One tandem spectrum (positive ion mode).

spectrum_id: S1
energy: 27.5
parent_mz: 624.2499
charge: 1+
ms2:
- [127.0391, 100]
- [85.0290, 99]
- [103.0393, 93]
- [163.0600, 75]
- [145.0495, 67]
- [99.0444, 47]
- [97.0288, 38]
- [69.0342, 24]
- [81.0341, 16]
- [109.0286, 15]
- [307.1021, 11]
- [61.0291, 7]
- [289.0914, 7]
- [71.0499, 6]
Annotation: Ion C26H42NO16+, likely [M+NH4]+ of C26H38O16; structure open. Likely class: Saccharolipids.

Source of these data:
Study organism: Ginkgo biloba
Acquired on: Q Exactive
Data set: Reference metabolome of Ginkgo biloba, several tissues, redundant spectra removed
